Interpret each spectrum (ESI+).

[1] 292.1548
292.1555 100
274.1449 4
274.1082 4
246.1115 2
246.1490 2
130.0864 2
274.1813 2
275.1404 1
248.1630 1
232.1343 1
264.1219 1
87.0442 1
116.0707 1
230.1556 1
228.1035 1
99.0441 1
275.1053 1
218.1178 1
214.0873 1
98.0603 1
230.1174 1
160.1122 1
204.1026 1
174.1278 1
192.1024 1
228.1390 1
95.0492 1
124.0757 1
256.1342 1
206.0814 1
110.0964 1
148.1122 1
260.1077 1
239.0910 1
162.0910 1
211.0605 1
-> The ion is C16H22NO4+. It comes off at 41 s.
Peaks: 292.1555 C16H22NO4+ (precursor); 274.1449 C16H20NO3+ loss of H2O; 256.1342 C16H18NO2+ loss of 2 H2O; 246.1490 C15H20NO2+ loss of CH2O2; 232.1343 C14H18NO2+ loss of C2H4O2; 230.1174 C14H16NO2+ loss of C2H6O2; 228.1390 C15H18NO+ loss of CH2O2 + H2O; 218.1178 C13H16NO2+ loss of C3H6O2; 214.0873 C13H12NO2+ loss of C3H10O2; 206.0814 C11H12NO3+ loss of C5H10O; 204.1026 C12H14NO2+ loss of C4H8O2; 192.1024 C11H14NO2+ loss of C5H8O2; 174.1278 C12H16N+ loss of C4H6O4; 162.0910 C10H12NO+ loss of C6H10O3; 160.1122 C11H14N+ loss of C5H8O4; 148.1122 C10H14N+ loss of C6H8O4; 130.0864 C6H12NO2+ loss of C10H10O2; 124.0757 C7H10NO+ loss of C9H12O3; 116.0707 C5H10NO2+ loss of C11H12O2; 110.0964 C7H12N+ loss of C9H10O4; 99.0441 C5H7O2+ loss of C11H15NO2; 98.0603 C5H8NO+ loss of C11H14O3; 95.0492 C6H7O+ loss of C10H15NO3; 87.0442 C4H7O2+

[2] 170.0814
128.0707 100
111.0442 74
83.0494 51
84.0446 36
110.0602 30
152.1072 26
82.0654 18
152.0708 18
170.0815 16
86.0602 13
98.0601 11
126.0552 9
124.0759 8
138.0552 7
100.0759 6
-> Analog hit: 2-Acetamidophenol | CC(=O)Nc1ccccc1O | [M+H]+ | delta +18.0106 | +H2O. 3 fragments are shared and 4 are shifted. Ion formula C8H12NO3+. The scaffold is a hypothesis. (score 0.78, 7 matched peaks). It comes off at 48 s.
Peaks: 170.0815 C8H12NO3+ (precursor); 152.0708 C8H10NO2+ loss of H2O; 128.0707 C6H10NO2+ loss of C2H2O; 111.0442 C6H7O2+ loss of C2H5NO; 110.0602 C6H8NO+ loss of C2H4O2; 100.0759 C5H10NO+ loss of C3H2O2; 98.0601 C5H8NO+ loss of C3H4O2; 83.0494 C5H7O+ loss of C3H5NO2; 82.0654 C5H8N+ loss of C3H4O3

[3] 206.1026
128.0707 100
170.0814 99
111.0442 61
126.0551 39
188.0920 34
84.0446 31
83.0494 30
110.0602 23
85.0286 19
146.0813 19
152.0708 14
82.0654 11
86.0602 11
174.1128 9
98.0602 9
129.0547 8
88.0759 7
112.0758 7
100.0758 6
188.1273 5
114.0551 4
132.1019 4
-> The ion is C8H16NO5+. It comes off at 48 s.
Peaks: 188.0920 C8H14NO4+ loss of H2O; 170.0814 C8H12NO3+ loss of 2 H2O; 152.0708 C8H10NO2+ loss of 3 H2O; 146.0813 C6H12NO3+ loss of C2H4O2; 132.1019 C6H14NO2+ loss of C2H2O3; 129.0547 C6H9O3+ loss of C2H7NO2; 128.0707 C6H10NO2+ loss of C2H6O3; 126.0551 C6H8NO2+ loss of C2H8O3; 114.0551 C5H8NO2+ loss of C3H8O3; 112.0758 C6H10NO+ loss of C2H6O4; 111.0442 C6H7O2+ loss of C2H9NO3; 110.0602 C6H8NO+ loss of C2H8O4; 100.0758 C5H10NO+ loss of C3H6O4; 98.0602 C5H8NO+ loss of C3H8O4; 88.0759 C4H10NO+ loss of C4H6O4; 86.0602 C4H8NO+ loss of C4H8O4; 85.0286 C4H5O2+ loss of C4H11NO3; 84.0446 C4H6NO+ loss of C4H10O4; 83.0494 C5H7O+ loss of C3H9NO4; 82.0654 C5H8N+ loss of C3H8O5

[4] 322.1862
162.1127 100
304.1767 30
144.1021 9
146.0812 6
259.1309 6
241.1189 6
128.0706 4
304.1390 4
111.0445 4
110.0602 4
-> Best ion formula, uncertain: C14H28NO7+. It comes off at 50 s.
Peaks: 304.1767 C14H26NO6+ loss of H2O; 162.1127 C7H16NO3+ loss of C7H12O4; 146.0812 C6H12NO3+ loss of C8H16O4; 144.1021 C7H14NO2+ loss of C7H14O5; 128.0706 C6H10NO2+ loss of C8H18O5; 111.0445 C6H7O2+; 110.0602 C6H8NO+

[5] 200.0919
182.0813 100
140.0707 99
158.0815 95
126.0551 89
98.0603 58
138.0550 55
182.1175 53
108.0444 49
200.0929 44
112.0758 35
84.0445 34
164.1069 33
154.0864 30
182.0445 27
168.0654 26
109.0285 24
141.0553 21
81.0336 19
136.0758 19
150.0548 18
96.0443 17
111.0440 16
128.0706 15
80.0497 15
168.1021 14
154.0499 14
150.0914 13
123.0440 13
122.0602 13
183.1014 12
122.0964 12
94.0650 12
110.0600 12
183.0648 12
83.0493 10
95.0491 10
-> The ion is C9H14NO4+. It comes off at 50 s.
Peaks: 200.0929 C9H14NO4+ (precursor); 183.0648 C9H11O4+ loss of NH3; 182.0813 C9H12NO3+ loss of H2O; 168.0654 C8H10NO3+ loss of CH4O; 158.0815 C7H12NO3+ loss of C2H2O; 154.0864 C8H12NO2+ loss of CH2O2; 154.0499 C7H8NO3+ loss of C2H6O; 150.0548 C8H8NO2+ loss of CH6O2; 141.0553 C7H9O3+ loss of C2H5NO; 140.0707 C7H10NO2+ loss of C2H4O2; 138.0550 C7H8NO2+ loss of C2H6O2; 136.0758 C8H10NO+ loss of CH2O2 + H2O; 128.0706 C6H10NO2+ loss of C3H4O2; 126.0551 C6H8NO2+ loss of C3H6O2; 123.0440 C7H7O2+ loss of C2H7NO2; 122.0964 C8H12N+ loss of CH2O4; 122.0602 C7H8NO+ loss of C2H6O3; 112.0758 C6H10NO+ loss of C3H4O3; 111.0440 C6H7O2+ loss of C3H7NO2; 110.0600 C6H8NO+ loss of C3H6O3; 109.0285 C6H5O2+ loss of C3H9NO2; 108.0444 C6H6NO+ loss of C3H8O3; 98.0603 C5H8NO+ loss of C4H6O3; 96.0443 C5H6NO+ loss of C4H8O3; 95.0491 C6H7O+ loss of C3H7NO3; 94.0650 C6H8N+ loss of C3H6O4; 84.0445 C4H6NO+ loss of C5H8O3; 83.0493 C5H7O+ loss of C4H7NO3; 81.0336 C5H5O+ loss of C4H9NO3; 80.0497 C5H6N+ loss of C4H8O4

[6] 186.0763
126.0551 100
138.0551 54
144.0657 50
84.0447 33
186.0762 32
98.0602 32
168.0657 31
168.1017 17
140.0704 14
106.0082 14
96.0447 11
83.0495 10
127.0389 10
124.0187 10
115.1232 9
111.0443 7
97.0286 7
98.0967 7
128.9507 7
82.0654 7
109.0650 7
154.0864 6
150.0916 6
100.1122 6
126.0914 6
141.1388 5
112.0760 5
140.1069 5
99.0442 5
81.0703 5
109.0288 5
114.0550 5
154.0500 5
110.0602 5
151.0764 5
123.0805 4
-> The ion is C8H12NO4+. Possibly formed in the source. It comes off at 50 s.
Peaks: 186.0762 C8H12NO4+ (precursor); 168.0657 C8H10NO3+ loss of H2O; 154.0500 C7H8NO3+ loss of CH4O; 144.0657 C6H10NO3+ loss of C2H2O; 140.0704 C7H10NO2+ loss of CH2O2; 138.0551 C7H8NO2+ loss of CH4O2; 127.0389 C6H7O3+ loss of C2H5NO; 126.0551 C6H8NO2+ loss of C2H4O2; 114.0550 C5H8NO2+ loss of C3H4O2; 112.0760 C6H10NO+ loss of C2H2O3; 111.0443 C6H7O2+ loss of C2H5NO2; 110.0602 C6H8NO+ loss of C2H4O3; 109.0650 C7H9O+ loss of CH3NO3; 109.0288 C6H5O2+ loss of C2H7NO2; 99.0442 C5H7O2+ loss of C3H5NO2; 98.0967 C6H12N+ loss of C2O4; 98.0602 C5H8NO+ loss of C3H4O3; 97.0286 C5H5O2+ loss of C3H7NO2; 96.0447 C5H6NO+ loss of C3H6O3; 84.0447 C4H6NO+ loss of C4H6O3; 83.0495 C5H7O+ loss of C3H5NO3; 82.0654 C5H8N+ loss of C3H4O4; 81.0703 C6H9+ loss of C2H3NO4

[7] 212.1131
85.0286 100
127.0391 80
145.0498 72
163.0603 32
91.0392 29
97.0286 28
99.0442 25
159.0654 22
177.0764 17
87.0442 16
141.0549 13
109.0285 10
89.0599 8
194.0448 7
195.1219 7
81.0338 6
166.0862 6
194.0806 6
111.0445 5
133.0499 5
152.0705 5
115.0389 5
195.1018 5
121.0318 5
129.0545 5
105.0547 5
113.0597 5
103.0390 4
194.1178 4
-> Ion C7H18NO6+, likely [M+NH4]+ of C7H14O6; structure open. It comes off at 51 s.
Peaks: 177.0764 C7H13O5+ loss of H2O + NH3; 163.0603 C6H11O5+ loss of CH7NO; 159.0654 C7H11O4+ loss of 2 H2O + NH3; 145.0498 C6H9O4+ loss of CH9NO2; 141.0549 C7H9O3+ loss of H9NO3; 133.0499 C5H9O4+ loss of C2H9NO2; 129.0545 C6H9O3+ loss of CH9NO3; 127.0391 C6H7O3+ loss of CH11NO3; 115.0389 C5H7O3+ loss of C2H11NO3; 113.0597 C6H9O2+ loss of CH9NO4; 111.0445 C6H7O2+ loss of CH11NO4; 109.0285 C6H5O2+ loss of CH13NO4; 105.0547 C4H9O3+ loss of C3H9NO3; 103.0390 C4H7O3+ loss of C3H11NO3; 99.0442 C5H7O2+ loss of C2H11NO4; 97.0286 C5H5O2+ loss of C2H13NO4; 91.0392 C3H7O3+ loss of C4H11NO3; 89.0599 C4H9O2+ loss of C3H9NO4; 87.0442 C4H7O2+ loss of C3H11NO4; 85.0286 C4H5O2+ loss of C3H13NO4; 81.0338 C5H5O+ loss of C2H13NO5
Chance of each structure for C7H14O6 [M+NH4]+: 49% Methyl beta-galactoside, COC1OC(CO)C(O)C(O)C1O; 11% 1-(5-hydroxy-4-methoxy-1,3-dioxan-2-yl)ethane-1,2-diol, COC1OC(C(O)CO)OCC1O; 40% something else

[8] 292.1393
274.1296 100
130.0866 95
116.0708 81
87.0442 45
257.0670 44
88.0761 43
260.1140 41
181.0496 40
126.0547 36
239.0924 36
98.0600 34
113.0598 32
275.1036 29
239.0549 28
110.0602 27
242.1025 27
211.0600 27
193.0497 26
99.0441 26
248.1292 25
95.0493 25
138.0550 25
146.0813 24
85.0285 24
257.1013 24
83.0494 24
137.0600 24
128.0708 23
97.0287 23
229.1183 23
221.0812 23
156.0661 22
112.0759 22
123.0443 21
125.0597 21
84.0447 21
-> The ion is C12H22NO7+. It comes off at 58 s.
Peaks: 274.1296 C12H20NO6+ loss of H2O; 260.1140 C11H18NO6+ loss of CH4O; 257.1013 C12H17O6+ loss of H2O + NH3; 242.1025 C11H16NO5+ loss of CH6O2; 239.0924 C12H15O5+ loss of 2 H2O + NH3; 221.0812 C12H13O4+ loss of H9NO3; 211.0600 C10H11O5+ loss of C2H11NO2; 193.0497 C10H9O4+ loss of C2H13NO3; 181.0496 C9H9O4+ loss of C3H13NO3; 156.0661 C7H10NO3+ loss of C5H12O4; 146.0813 C6H12NO3+ loss of C6H10O4; 138.0550 C7H8NO2+ loss of C5H14O5; 137.0600 C8H9O2+ loss of C4H13NO5; 130.0866 C6H12NO2+ loss of C6H10O5; 128.0708 C6H10NO2+ loss of C6H12O5; 126.0547 C6H8NO2+ loss of C6H14O5; 125.0597 C7H9O2+ loss of C5H13NO5; 123.0443 C7H7O2+ loss of C5H15NO5; 116.0708 C5H10NO2+ loss of C7H12O5; 113.0598 C6H9O2+ loss of C6H13NO5; 112.0759 C6H10NO+ loss of C6H12O6; 110.0602 C6H8NO+ loss of C6H14O6; 99.0441 C5H7O2+ loss of C7H15NO5; 98.0600 C5H8NO+ loss of C7H14O6; 97.0287 C5H5O2+ loss of C7H17NO5; 95.0493 C6H7O+ loss of C6H15NO6; 88.0761 C4H10NO+; 87.0442 C4H7O2+; 85.0285 C4H5O2+; 84.0447 C4H6NO+; 83.0494 C5H7O+

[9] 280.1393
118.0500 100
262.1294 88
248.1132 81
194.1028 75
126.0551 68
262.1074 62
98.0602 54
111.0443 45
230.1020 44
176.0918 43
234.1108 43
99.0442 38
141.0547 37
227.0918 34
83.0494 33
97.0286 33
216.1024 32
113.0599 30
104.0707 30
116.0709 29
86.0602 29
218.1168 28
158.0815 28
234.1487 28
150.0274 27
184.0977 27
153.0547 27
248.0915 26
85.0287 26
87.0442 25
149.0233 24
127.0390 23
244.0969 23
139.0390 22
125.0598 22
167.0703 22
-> Ion C11H22NO7+, likely [M+H]+ of C11H21NO7; structure open. It comes off at 60 s.
Peaks: 262.1294 C11H20NO6+ loss of H2O; 248.1132 C10H18NO6+ loss of CH4O; 230.1020 C10H16NO5+ loss of CH6O2; 227.0918 C11H15O5+ loss of 2 H2O + NH3; 194.1028 C7H16NO5+ loss of C4H6O2; 184.0977 C9H14NO3+ loss of C2H8O4; 176.0918 C7H14NO4+ loss of C4H8O3; 167.0703 C9H11O3+ loss of C2H11NO4; 158.0815 C7H12NO3+ loss of C4H10O4; 153.0547 C8H9O3+ loss of C3H13NO4; 149.0233 C8H5O3+ loss of C3H17NO4; 141.0547 C7H9O3+ loss of C4H13NO4; 139.0390 C7H7O3+ loss of C4H15NO4; 127.0390 C6H7O3+ loss of C5H15NO4; 126.0551 C6H8NO2+ loss of C5H14O5; 125.0598 C7H9O2+ loss of C4H13NO5; 118.0500 C4H8NO3+ loss of C7H14O4; 116.0709 C5H10NO2+ loss of C6H12O5; 113.0599 C6H9O2+ loss of C5H13NO5; 111.0443 C6H7O2+ loss of C5H15NO5; 104.0707 C4H10NO2+ loss of C7H12O5; 99.0442 C5H7O2+ loss of C6H15NO5; 98.0602 C5H8NO+ loss of C6H14O6; 97.0286 C5H5O2+ loss of C6H17NO5; 87.0442 C4H7O2+ loss of C7H15NO5; 86.0602 C4H8NO+ loss of C7H14O6; 85.0287 C4H5O2+ loss of C7H17NO5; 83.0494 C5H7O+ loss of C6H15NO6

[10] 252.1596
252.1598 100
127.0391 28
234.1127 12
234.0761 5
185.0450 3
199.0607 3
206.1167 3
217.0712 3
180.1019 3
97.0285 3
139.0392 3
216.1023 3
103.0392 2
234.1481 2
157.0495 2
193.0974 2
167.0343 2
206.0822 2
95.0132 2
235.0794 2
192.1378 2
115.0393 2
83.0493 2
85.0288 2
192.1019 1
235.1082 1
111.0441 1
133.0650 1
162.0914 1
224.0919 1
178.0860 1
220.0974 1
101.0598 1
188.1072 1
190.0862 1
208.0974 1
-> The ion is C14H22NO3+. It comes off at 62 s.
Peaks: 252.1598 C14H22NO3+ (precursor); 208.0974 C11H14NO3+ loss of C3H8; 192.1378 C12H18NO+ loss of C2H4O2; 192.1019 C11H14NO2+ loss of C3H8O; 190.0862 C11H12NO2+ loss of C3H10O; 188.1072 C12H14NO+ loss of C2H8O2; 180.1019 C10H14NO2+ loss of C4H8O; 178.0860 C10H12NO2+ loss of C4H10O; 162.0914 C10H12NO+ loss of C4H10O2; 139.0392 C7H7O3+ loss of C7H15N; 133.0650 C9H9O+ loss of C5H13NO2; 127.0391 C6H7O3+ loss of C8H15N; 115.0393 C5H7O3+ loss of C9H15N; 111.0441 C6H7O2+ loss of C8H15NO; 103.0392 C4H7O3+ loss of C10H15N; 101.0598 C5H9O2+ loss of C9H13NO; 97.0285 C5H5O2+ loss of C9H17NO; 95.0132 C5H3O2+ loss of C9H19NO; 85.0288 C4H5O2+ loss of C10H17NO; 83.0493 C5H7O+ loss of C9H15NO2

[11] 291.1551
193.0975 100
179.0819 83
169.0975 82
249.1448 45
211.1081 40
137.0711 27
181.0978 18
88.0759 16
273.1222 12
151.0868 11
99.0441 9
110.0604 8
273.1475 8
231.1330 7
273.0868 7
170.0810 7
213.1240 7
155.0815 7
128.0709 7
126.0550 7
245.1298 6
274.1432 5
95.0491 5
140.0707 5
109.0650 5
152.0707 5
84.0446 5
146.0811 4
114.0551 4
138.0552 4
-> Ion C12H23N2O6+, likely [M+H]+ of C12H22N2O6; structure open. It comes off at 64 s.
Peaks: 249.1448 C10H21N2O5+ loss of C2H2O; 213.1240 C10H17N2O3+ loss of C2H6O3; 211.1081 C10H15N2O3+ loss of C2H8O3; 193.0975 C10H13N2O2+ loss of C2H10O4; 181.0978 C9H13N2O2+ loss of C3H10O4; 179.0819 C9H11N2O2+ loss of C3H12O4; 170.0810 C8H12NO3+ loss of C4H11NO3; 169.0975 C8H13N2O2+ loss of C4H10O4; 155.0815 C7H11N2O2+ loss of C5H12O4; 152.0707 C8H10NO2+ loss of C4H13NO4; 151.0868 C8H11N2O+ loss of C4H12O5; 146.0811 C6H12NO3+ loss of C6H11NO3; 140.0707 C7H10NO2+ loss of C5H13NO4; 138.0552 C7H8NO2+ loss of C5H15NO4; 137.0711 C7H9N2O+ loss of C5H14O5; 128.0709 C6H10NO2+ loss of C6H13NO4; 126.0550 C6H8NO2+ loss of C6H15NO4; 114.0551 C5H8NO2+ loss of C7H15NO4; 110.0604 C6H8NO+ loss of C6H15NO5; 109.0650 C7H9O+ loss of C5H14N2O5; 99.0441 C5H7O2+ loss of C7H16N2O4; 95.0491 C6H7O+ loss of C6H16N2O5; 88.0759 C4H10NO+; 84.0446 C4H6NO+

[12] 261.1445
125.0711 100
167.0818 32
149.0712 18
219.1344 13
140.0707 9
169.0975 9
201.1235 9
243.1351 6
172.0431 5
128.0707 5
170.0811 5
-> Ion C11H21N2O5+, likely [M+H]+ of C11H20N2O5; structure open. It comes off at 78 s.
Peaks: 243.1351 C11H19N2O4+ loss of H2O; 219.1344 C9H19N2O4+ loss of C2H2O; 201.1235 C9H17N2O3+ loss of C2H4O2; 170.0811 C8H12NO3+ loss of C3H9NO2; 169.0975 C8H13N2O2+ loss of C3H8O3; 167.0818 C8H11N2O2+ loss of C3H10O3; 149.0712 C8H9N2O+ loss of C3H12O4; 140.0707 C7H10NO2+ loss of C4H11NO3; 128.0707 C6H10NO2+ loss of C5H11NO3; 125.0711 C6H9N2O+ loss of C5H12O4

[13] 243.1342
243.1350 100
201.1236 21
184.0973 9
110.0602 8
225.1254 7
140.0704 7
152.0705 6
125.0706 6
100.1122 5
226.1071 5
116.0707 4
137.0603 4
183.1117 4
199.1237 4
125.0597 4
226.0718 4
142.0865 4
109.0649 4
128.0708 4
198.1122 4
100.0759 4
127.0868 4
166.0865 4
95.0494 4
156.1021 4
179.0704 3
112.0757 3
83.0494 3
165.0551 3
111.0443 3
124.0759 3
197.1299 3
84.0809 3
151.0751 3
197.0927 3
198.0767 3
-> The ion is C11H19N2O4+. It comes off at 79 s.
Peaks: 243.1350 C11H19N2O4+ (precursor); 226.1071 C11H16NO4+ loss of NH3; 201.1236 C9H17N2O3+ loss of C2H2O; 198.1122 C10H16NO3+ loss of CH3NO; 198.0767 C9H12NO4+ loss of C2H7N; 197.0927 C9H13N2O3+ loss of C2H6O; 184.0973 C9H14NO3+ loss of C2H5NO; 179.0704 C10H11O3+ loss of CH8N2O; 166.0865 C9H12NO2+ loss of C2H7NO2; 165.0551 C9H9O3+ loss of C2H10N2O; 156.1021 C8H14NO2+ loss of C3H5NO2; 152.0705 C8H10NO2+ loss of C3H9NO2; 151.0751 C9H11O2+ loss of C2H8N2O2; 142.0865 C7H12NO2+ loss of C4H7NO2; 140.0704 C7H10NO2+ loss of C4H9NO2; 137.0603 C8H9O2+ loss of C3H10N2O2; 128.0708 C6H10NO2+ loss of C5H9NO2; 127.0868 C6H11N2O+ loss of C5H8O3; 125.0706 C6H9N2O+ loss of C5H10O3; 125.0597 C7H9O2+ loss of C4H10N2O2; 124.0759 C7H10NO+ loss of C4H9NO3; 116.0707 C5H10NO2+ loss of C6H9NO2; 112.0757 C6H10NO+ loss of C5H9NO3; 111.0443 C6H7O2+ loss of C5H12N2O2; 110.0602 C6H8NO+ loss of C5H11NO3; 109.0649 C7H9O+ loss of C4H10N2O3; 100.1122 C6H14N+ loss of C5H5NO4; 100.0759 C5H10NO+ loss of C6H9NO3; 95.0494 C6H7O+ loss of C5H12N2O3; 84.0809 C5H10N+ loss of C6H9NO4; 83.0494 C5H7O+ loss of C6H12N2O3

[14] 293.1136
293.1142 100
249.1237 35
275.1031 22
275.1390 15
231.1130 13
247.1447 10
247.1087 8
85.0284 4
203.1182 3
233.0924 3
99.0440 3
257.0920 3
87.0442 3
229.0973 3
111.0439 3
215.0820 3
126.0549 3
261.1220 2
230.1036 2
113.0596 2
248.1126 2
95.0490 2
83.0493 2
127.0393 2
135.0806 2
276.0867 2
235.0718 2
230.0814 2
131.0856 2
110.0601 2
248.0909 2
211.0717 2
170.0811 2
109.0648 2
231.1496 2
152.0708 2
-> The ion is C14H17N2O5+. It comes off at 81 s.
Peaks: 293.1142 C14H17N2O5+ (precursor); 276.0867 C14H14NO5+ loss of NH3; 275.1031 C14H15N2O4+ loss of H2O; 257.0920 C14H13N2O3+ loss of 2 H2O; 249.1237 C13H17N2O3+ loss of CO2; 247.1087 C13H15N2O3+ loss of CH2O2; 235.0718 C11H11N2O4+ loss of C3H6O; 233.0924 C12H13N2O3+ loss of C2H4O2; 231.1130 C13H15N2O2+ loss of CH2O3; 230.0814 C13H12NO3+ loss of CH5NO2; 229.0973 C13H13N2O2+ loss of CH2O2 + H2O; 215.0820 C12H11N2O2+ loss of C2H6O3; 211.0717 C9H11N2O4+ loss of C5H6O; 203.1182 C12H15N2O+ loss of C2H2O4; 170.0811 C8H12NO3+ loss of C6H5NO2; 152.0708 C8H10NO2+ loss of C6H7NO3; 135.0806 C9H11O+ loss of C5H6N2O4; 131.0856 C10H11+ loss of C4H6N2O5; 127.0393 C6H7O3+ loss of C8H10N2O2; 126.0549 C6H8NO2+ loss of C8H9NO3; 113.0596 C6H9O2+ loss of C8H8N2O3; 111.0439 C6H7O2+ loss of C8H10N2O3; 110.0601 C6H8NO+ loss of C8H9NO4; 109.0648 C7H9O+ loss of C7H8N2O4; 99.0440 C5H7O2+ loss of C9H10N2O3; 95.0490 C6H7O+ loss of C8H10N2O4; 87.0442 C4H7O2+; 85.0284 C4H5O2+; 83.0493 C5H7O+

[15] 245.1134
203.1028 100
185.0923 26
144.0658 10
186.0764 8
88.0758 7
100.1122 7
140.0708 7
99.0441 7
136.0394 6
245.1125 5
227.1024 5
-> The ion is C10H17N2O5+. It comes off at 91 s.
Peaks: 245.1125 C10H17N2O5+ (precursor); 227.1024 C10H15N2O4+ loss of H2O; 203.1028 C8H15N2O4+ loss of C2H2O; 186.0764 C8H12NO4+ loss of C2H5NO; 185.0923 C8H13N2O3+ loss of C2H4O2; 144.0658 C6H10NO3+ loss of C4H7NO2; 140.0708 C7H10NO2+ loss of C3H7NO3; 136.0394 C7H6NO2+ loss of C3H11NO3; 100.1122 C6H14N+ loss of C4H3NO5; 99.0441 C5H7O2+ loss of C5H10N2O3; 88.0758 C4H10NO+ loss of C6H7NO4

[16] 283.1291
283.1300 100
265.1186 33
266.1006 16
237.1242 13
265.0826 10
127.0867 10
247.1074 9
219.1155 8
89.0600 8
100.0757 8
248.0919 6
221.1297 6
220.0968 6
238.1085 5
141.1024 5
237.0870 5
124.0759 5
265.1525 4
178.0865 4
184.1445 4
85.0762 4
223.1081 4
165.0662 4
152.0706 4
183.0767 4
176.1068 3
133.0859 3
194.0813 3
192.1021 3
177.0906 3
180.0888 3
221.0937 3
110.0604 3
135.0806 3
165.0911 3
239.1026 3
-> The ion is C13H19N2O5+. It comes off at 93 s.
Peaks: 283.1300 C13H19N2O5+ (precursor); 265.1186 C13H17N2O4+ loss of H2O; 248.0919 C13H14NO4+ loss of H2O + NH3; 247.1074 C13H15N2O3+ loss of 2 H2O; 239.1026 C11H15N2O4+ loss of C2H4O; 238.1085 C12H16NO4+ loss of CH3NO; 237.1242 C12H17N2O3+ loss of CH2O2; 237.0870 C11H13N2O4+ loss of C2H6O; 223.1081 C11H15N2O3+ loss of C2H4O2; 221.1297 C12H17N2O2+ loss of CH2O3; 220.0968 C12H14NO3+ loss of CH5NO2; 194.0813 C10H12NO3+ loss of C3H7NO2; 192.1021 C11H14NO2+ loss of C2H5NO3; 183.0767 C8H11N2O3+ loss of C5H8O2; 178.0865 C10H12NO2+ loss of C3H7NO3; 177.0906 C11H13O2+ loss of C2H6N2O3; 176.1068 C11H14NO+ loss of C2H5NO4; 165.0911 C10H13O2+ loss of C3H6N2O3; 165.0662 C8H9N2O2+ loss of C5H10O3; 152.0706 C8H10NO2+ loss of C5H9NO3; 141.1024 C7H13N2O+ loss of C6H6O4; 135.0806 C9H11O+ loss of C4H8N2O4; 127.0867 C6H11N2O+ loss of C7H8O4; 124.0759 C7H10NO+ loss of C6H9NO4; 110.0604 C6H8NO+ loss of C7H11NO4; 100.0757 C5H10NO+ loss of C8H9NO4; 89.0600 C4H9O2+ loss of C9H10N2O3; 85.0762 C4H9N2+ loss of C9H10O5

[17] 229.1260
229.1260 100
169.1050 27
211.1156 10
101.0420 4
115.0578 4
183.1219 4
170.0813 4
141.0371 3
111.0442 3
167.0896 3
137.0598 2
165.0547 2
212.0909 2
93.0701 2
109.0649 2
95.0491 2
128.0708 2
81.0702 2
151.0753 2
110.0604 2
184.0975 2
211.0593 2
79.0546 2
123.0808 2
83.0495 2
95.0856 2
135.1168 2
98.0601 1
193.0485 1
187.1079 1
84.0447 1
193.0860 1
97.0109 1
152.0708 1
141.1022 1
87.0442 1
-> The ion is C12H21O2S+. It comes off at 103 s.
Peaks: 229.1260 C12H21O2S+ (precursor); 211.1156 C12H19OS+ loss of H2O; 169.1050 C10H17S+ loss of C2H4O2; 167.0896 C10H15S+ loss of C2H6O2; 151.0753 C9H11O2+ loss of C3H10S; 141.0371 C7H9OS+ loss of C5H12O; 137.0598 C8H9O2+ loss of C4H12S; 135.1168 C10H15+ loss of C2H6O2S; 123.0808 C8H11O+ loss of C4H10OS; 115.0578 C6H11S+ loss of C6H10O2; 111.0442 C6H7O2+ loss of C6H14S; 109.0649 C7H9O+ loss of C5H12OS; 101.0420 C5H9S+ loss of C7H12O2; 97.0109 C5H5S+ loss of C7H16O2; 95.0856 C7H11+ loss of C5H10O2S; 95.0491 C6H7O+ loss of C6H14OS; 93.0701 C7H9+ loss of C5H12O2S; 87.0442 C4H7O2+ loss of C8H14S; 83.0495 C5H7O+ loss of C7H14OS; 81.0702 C6H9+ loss of C6H12O2S; 79.0546 C6H7+ loss of C6H14O2S

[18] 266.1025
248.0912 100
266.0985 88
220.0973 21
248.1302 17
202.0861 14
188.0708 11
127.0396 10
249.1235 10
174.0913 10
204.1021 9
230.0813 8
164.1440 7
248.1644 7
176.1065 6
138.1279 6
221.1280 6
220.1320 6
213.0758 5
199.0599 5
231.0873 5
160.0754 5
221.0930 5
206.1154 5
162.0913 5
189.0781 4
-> Ion C13H16NO5+, likely [M+H]+ of C13H15NO5; structure open. It comes off at 104 s.
Peaks: 248.0912 C13H14NO4+ loss of H2O; 230.0813 C13H12NO3+ loss of 2 H2O; 220.0973 C12H14NO3+ loss of CH2O2; 213.0758 C10H13O5+ loss of C3H3N; 204.1021 C12H14NO2+ loss of CH2O3; 202.0861 C12H12NO2+ loss of CH2O2 + H2O; 199.0599 C9H11O5+ loss of C4H5N; 188.0708 C11H10NO2+ loss of C2H6O3; 176.1065 C11H14NO+ loss of C2H2O4; 174.0913 C11H12NO+ loss of C2H4O4; 162.0913 C10H12NO+ loss of C3H4O4; 160.0754 C10H10NO+ loss of C3H6O4; 127.0396 C6H7O3+ loss of C7H9NO2

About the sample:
Source given for the study: Ocean Environmental Samples
Acquired on: Q Exactive
Method: Q Exactive
Title: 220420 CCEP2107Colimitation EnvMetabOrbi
